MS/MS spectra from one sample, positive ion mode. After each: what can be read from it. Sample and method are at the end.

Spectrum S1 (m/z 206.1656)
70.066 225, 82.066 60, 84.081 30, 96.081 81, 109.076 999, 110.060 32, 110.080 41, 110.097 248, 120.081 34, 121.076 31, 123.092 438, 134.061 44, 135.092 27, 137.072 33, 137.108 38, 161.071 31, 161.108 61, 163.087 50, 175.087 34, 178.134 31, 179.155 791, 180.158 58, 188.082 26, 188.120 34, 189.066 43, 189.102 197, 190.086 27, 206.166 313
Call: Composition C12H20N3+; not identified further. Retention 0.6 min.

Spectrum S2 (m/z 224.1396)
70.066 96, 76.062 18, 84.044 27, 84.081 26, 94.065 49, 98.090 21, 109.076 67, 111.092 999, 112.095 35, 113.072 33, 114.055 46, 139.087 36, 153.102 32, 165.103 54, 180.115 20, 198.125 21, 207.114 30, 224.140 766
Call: Assigned ions: 111.092 C6H11N2+, 70.066 C4H8N+. Composition C11H18N3O2+; not identified further. Retention 0.7 min.

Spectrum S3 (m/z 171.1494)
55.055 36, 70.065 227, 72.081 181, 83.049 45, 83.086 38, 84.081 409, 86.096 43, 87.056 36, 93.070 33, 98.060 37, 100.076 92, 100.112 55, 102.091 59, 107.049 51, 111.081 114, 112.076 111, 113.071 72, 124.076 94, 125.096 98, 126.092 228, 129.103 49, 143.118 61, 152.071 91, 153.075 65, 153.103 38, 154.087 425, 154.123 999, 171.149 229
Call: Likely formula C9H18N2O ([M+H]+, ion C9H19N2O+). Retention 0.9 min.

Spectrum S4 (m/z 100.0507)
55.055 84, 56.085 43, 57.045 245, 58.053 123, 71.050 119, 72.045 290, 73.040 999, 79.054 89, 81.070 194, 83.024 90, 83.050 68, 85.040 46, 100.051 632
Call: Assigned ions: 83.024 C3H3N2O+, 73.040 C2H5N2O+, 57.045 C2H5N2+. Likely formula C3H5N3O ([M+H]+, ion C3H6N3O+). Retention 0.2 min.

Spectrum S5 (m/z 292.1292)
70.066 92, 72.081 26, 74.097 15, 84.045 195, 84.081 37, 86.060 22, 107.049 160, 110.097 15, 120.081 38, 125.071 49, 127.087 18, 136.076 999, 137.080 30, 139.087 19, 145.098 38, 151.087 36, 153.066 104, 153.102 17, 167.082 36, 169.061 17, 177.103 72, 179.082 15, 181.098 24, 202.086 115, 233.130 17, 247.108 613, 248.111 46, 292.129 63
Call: Assigned ions: 247.108 C13H15N2O3+, 202.086 C12H12NO2+, 153.066 C7H9N2O2+, 136.076 C8H10NO+, 107.049 C7H7O+, 84.045 C4H6NO+. Best ion formula, uncertain: C14H18N3O4+. Likely class: Carboxylic acids and derivatives. Retention 0.7 min.

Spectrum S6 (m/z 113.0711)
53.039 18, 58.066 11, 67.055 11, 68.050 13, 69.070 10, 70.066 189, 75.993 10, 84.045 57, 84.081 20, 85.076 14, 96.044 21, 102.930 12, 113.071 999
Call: Assigned ions: 96.044 C5H6NO+, 84.045 C4H6NO+, 70.066 C4H8N+, 53.039 C4H5+. Composition C5H9N2O+; not identified further. Retention 0.7 min.

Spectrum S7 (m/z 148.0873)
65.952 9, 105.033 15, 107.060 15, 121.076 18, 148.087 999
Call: Main product ions: 121.076 C7H9N2+, 107.060 C6H7N2+. Composition C8H10N3+; not identified further. Retention 0.6 min.

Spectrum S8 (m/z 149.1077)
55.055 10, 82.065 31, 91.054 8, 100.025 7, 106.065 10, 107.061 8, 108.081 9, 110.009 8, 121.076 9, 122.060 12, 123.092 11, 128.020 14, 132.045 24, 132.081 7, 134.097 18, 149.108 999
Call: Peaks explained: 123.092 C7H11N2+, 121.076 C7H9N2+, 108.081 C7H10N+, 106.065 C7H8N+, 82.065 C5H8N+, 55.055 C4H7+. Composition C9H13N2+; not identified further. Retention 0.7 min.

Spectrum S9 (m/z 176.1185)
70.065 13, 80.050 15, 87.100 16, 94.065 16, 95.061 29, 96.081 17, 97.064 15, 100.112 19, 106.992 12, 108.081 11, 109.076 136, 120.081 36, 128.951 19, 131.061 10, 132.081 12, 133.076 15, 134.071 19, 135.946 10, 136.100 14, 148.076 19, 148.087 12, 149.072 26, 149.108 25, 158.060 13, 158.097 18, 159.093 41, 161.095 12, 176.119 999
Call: Fragments: 159.093 C10H11N2+, 120.081 C8H10N+, 109.076 C6H9N2+, 95.061 C5H7N2+. Composition C10H14N3+; not identified further. Retention 0.9 min.

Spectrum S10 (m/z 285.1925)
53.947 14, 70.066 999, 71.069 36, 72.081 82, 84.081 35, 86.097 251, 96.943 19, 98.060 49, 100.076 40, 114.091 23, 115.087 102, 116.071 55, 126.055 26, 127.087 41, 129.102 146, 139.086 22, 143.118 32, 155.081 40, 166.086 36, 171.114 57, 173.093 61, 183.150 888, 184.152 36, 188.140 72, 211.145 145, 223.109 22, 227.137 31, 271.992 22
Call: Marker ions: 86.097 leucine/isoleucine immonium, 70.066 pyrrolinium (proline/pyrrolidine immonium). Formula C13H24N4O3, ion [M+H]+. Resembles Melanostatin (CC(C)CC(NC(=O)C1CCCN1)C(=O)NCC(N)=O) but not peak for peak; possibly an isomer. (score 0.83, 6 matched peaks). Retention 0.9 min.

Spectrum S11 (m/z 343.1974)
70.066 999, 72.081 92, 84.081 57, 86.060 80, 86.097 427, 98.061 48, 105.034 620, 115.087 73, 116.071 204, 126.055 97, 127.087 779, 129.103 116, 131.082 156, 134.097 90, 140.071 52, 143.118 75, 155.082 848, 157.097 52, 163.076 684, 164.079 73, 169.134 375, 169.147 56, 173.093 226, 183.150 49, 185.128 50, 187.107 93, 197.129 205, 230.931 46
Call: Main product ions: 163.076 C10H11O2+, 155.082 C7H11N2O2+, 127.087 C6H11N2O+, 70.066 C4H8N+. Likely formula C15H26N4O5 ([M+H]+, ion C15H27N4O5+). Retention 0.8 min.

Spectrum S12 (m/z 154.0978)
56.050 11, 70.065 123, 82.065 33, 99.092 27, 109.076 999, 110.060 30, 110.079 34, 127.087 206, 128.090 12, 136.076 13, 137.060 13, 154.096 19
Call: Fragments: 127.087 C6H11N2O+, 109.076 C6H9N2+, 70.065 C4H8N+. Composition C7H12N3O+; not identified further. Likely class: Carboxylic acids and derivatives. Retention 0.6 min.
Structure candidates for C7H11N3O [M+H]+, most likely first: 1-(cyanomethyl)pyrrolidine-2-carboxamide, N#CCN1CCCC1C(N)=O, p=0.46; other, p=0.54

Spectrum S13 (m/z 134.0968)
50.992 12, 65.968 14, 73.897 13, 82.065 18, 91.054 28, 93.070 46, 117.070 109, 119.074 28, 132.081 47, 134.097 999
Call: Main product ions: 117.070 C9H9+, 93.070 C7H9+, 91.054 C7H7+, 82.065 C5H8N+. Composition C9H12N+; not identified further. Retention 0.8 min.

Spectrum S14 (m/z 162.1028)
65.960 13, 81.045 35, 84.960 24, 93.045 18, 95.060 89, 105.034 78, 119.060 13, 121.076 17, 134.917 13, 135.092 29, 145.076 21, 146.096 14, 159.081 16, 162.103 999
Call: Peaks explained: 135.092 C8H11N2+, 95.060 C5H7N2+, 81.045 C4H5N2+. Composition C9H12N3+; not identified further. Retention 0.8 min.

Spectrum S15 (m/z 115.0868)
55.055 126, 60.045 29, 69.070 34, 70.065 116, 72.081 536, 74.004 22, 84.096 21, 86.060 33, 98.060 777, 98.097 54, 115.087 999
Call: Assigned ions: 98.060 C5H8NO+, 72.081 C4H10N+, 70.065 C4H8N+, 55.055 C4H7+. Composition C5H11N2O+; not identified further. Retention 0.6 min.

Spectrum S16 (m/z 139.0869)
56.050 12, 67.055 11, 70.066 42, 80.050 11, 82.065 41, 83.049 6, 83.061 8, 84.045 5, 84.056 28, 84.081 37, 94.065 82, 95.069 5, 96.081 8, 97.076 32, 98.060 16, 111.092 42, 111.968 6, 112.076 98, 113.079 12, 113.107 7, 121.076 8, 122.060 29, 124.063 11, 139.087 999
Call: Main product ions: 112.076 C6H10NO+, 111.092 C6H11N2+, 94.065 C6H8N+. Composition C7H11N2O+; not identified further. Retention 0.9 min.

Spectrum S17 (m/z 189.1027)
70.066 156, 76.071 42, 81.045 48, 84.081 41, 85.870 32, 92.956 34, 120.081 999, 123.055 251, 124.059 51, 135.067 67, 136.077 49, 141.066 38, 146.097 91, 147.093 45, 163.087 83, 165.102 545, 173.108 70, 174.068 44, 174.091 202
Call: Fragments: 123.055 C6H7N2O+, 120.081 C8H10N+. Best ion formula, uncertain: C11H13N2O+. Retention 0.8 min.

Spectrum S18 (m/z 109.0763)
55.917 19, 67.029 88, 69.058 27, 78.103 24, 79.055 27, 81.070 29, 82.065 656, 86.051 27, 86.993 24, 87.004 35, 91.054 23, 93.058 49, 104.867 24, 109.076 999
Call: Fragment formulas: 82.065 C5H8N+, 67.029 C3H3N2+. Composition C6H9N2+; not identified further. Possibly formed in the source. Retention 0.6 min.

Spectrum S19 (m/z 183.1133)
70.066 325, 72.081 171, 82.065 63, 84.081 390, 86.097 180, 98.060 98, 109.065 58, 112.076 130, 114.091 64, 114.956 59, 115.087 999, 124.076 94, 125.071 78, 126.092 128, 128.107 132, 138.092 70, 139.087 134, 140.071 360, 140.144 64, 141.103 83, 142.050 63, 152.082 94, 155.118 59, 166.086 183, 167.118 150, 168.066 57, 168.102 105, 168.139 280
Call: Main product ions: 166.086 C9H12NO2+, 140.071 C7H10NO2+, 115.087 C5H11N2O+, 86.097 C5H12N+, 84.081 C5H10N+, 70.066 C4H8N+. Composition C9H15N2O2+; not identified further. Retention 0.6 min.

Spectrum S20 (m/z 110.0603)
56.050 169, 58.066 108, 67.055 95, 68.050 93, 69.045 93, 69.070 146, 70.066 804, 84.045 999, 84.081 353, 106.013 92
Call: Peaks explained: 84.045 C4H6NO+, 67.055 C5H7+, 56.050 C3H6N+. Composition C6H8NO+; not identified further. Retention 0.7 min.

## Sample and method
Species: Homo sapiens
Acquired on: Q Exactive
Preparation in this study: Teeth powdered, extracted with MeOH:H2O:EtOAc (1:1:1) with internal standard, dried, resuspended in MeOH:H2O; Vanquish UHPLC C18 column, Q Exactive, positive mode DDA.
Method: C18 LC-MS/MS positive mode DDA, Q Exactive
Material: tooth crown (enamel and dentin)
Treatment: hydrogen peroxide bleaching
Study: phase 3 300 human teeth samples
